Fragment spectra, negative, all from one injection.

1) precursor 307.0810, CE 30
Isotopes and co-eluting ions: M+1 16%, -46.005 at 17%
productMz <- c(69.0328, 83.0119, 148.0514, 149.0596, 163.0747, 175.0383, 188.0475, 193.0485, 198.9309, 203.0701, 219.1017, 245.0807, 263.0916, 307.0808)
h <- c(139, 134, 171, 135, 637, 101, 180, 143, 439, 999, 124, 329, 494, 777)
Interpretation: Tentative composition C15H15O7-. Retention time: 85 s.
Peaks: 148.0514 = C9H8O2-•; 149.0596 = C9H9O2- loss of C6H6O5; 163.0747 = C10H11O2- loss of C5H4O5; 175.0383 = C10H7O3- loss of C5H8O4; 193.0485 = C10H9O4- loss of C5H6O3; 203.0701 = C12H11O3- loss of C3H4O4; 219.1017 = C13H15O3- loss of C2O4; 245.0807 = C14H13O4- loss of CH2O3; 263.0916 = C14H15O5- loss of CO2; 307.0808 = C15H15O7- (precursor)

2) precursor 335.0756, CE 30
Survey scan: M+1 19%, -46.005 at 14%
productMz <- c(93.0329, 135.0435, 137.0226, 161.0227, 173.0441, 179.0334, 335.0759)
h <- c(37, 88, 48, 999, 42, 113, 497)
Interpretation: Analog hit: 3-O-Feruloylquinic acid | COc1cc(C=CC(=O)OC2CC(O)(C(=O)O)CC(O)C2O)ccc1O | [M-H-H2O]- | delta -14.0157 | -CH2. That gives C16H15O8-. Retention time: 85 s.
Peaks: 93.0329 = C6H5O-; 135.0435 = C8H7O2-; 137.0226 = C7H5O3- loss of C9H10O5; 161.0227 = C9H5O3- loss of C7H10O5; 173.0441 = C7H9O5- loss of C9H6O3; 179.0334 = C9H7O4- loss of C7H8O4; 335.0759 = C16H15O8- (precursor)

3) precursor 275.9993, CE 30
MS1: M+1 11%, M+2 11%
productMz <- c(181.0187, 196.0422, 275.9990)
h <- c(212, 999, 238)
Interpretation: Likely formula C9H11NO5S2 ([M-H]-, ion C9H10NO5S2-). Retention time: 85 s.
Structure candidates for C9H11NO5S2 [M-H]-, most likely first: 3-(methylthio)acetaminophen sulfate, CSc1cc(NC(C)=O)ccc1OS(=O)(=O)O 18%; something else 82%
Peaks: 181.0187 = C8H7NO2S-•; 196.0422 = C9H10NO2S- loss of SO3; 275.9990 = C9H10NO5S2- (precursor)

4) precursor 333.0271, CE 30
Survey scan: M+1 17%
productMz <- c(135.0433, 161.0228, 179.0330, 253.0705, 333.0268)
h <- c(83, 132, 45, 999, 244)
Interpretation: Likely formula C12H14O9S ([M-H]-, ion C12H13O9S-). Retention time: 86 s.
Structure candidates for C12H14O9S [M-H]-, most likely first: O=C(C=Cc1ccc(O)c(O)c1)OCC(CO)OS(=O)(=O)O (in silico) 7%; O=C(C=Cc1ccc(O)c(O)c1)OCC(O)COS(=O)(=O)O (in silico) 5%; something else 88%
Peaks: 135.0433 = C8H7O2- loss of C4H6O7S; 161.0228 = C9H5O3- loss of C3H8O6S; 179.0330 = C9H7O4- loss of C3H6O5S; 253.0705 = C12H13O6- loss of SO3; 333.0268 = C12H13O9S- (precursor)

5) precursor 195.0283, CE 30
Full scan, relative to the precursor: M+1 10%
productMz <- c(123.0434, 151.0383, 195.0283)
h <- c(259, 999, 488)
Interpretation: Likely formula C9H8O5 ([M-H]-, ion C9H7O5-). Class: Benzene and substituted derivatives. Retention time: 86 s.
Peaks: 123.0434 = C7H7O2- loss of C2O3; 151.0383 = C8H7O3- loss of CO2; 195.0283 = C9H7O5- (precursor)

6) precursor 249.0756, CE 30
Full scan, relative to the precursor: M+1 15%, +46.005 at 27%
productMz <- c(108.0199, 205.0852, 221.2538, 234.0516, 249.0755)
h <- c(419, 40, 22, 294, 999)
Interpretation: Ion formula C13H13O5-; adduct and structure open. Retention time: 87 s.
Peaks: 108.0199 = C6H4O2-•; 205.0852 = C12H13O3- loss of CO2; 234.0516 = C12H10O5-•; 249.0755 = C13H13O5- (precursor)

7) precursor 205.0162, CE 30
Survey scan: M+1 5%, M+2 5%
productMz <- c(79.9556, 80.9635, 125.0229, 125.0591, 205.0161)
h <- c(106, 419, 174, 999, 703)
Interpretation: Best formula C7H10O5S as [M-H]-; not identified further. Retention time: 87 s.
Peaks: 80.9635 = HO3S- loss of C7H8O2; 125.0229 = C6H5O3- loss of CH4O2S; 125.0591 = C7H9O2- loss of SO3; 205.0161 = C7H9O5S- (precursor)

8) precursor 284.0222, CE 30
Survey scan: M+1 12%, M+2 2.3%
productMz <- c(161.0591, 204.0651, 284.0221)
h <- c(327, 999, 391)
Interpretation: Likely formula C11H11NO6S ([M-H]-, ion C11H10NO6S-). Retention time: 87 s.
Peaks: 161.0591 = C10H9O2- loss of CHNO4S; 204.0651 = C11H10NO3- loss of SO3; 284.0221 = C11H10NO6S- (precursor)

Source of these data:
Organism: Homo sapiens
Mass spectrometer: Thermo Q Exactive Plus Orbitrap
Study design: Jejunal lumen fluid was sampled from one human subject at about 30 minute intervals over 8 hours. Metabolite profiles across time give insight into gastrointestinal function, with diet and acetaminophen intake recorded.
Material: jejunum lumen supernatant
Time: time point 14
Method: HILIC, negative mode
Sample metadata: factor: Time point 14
Data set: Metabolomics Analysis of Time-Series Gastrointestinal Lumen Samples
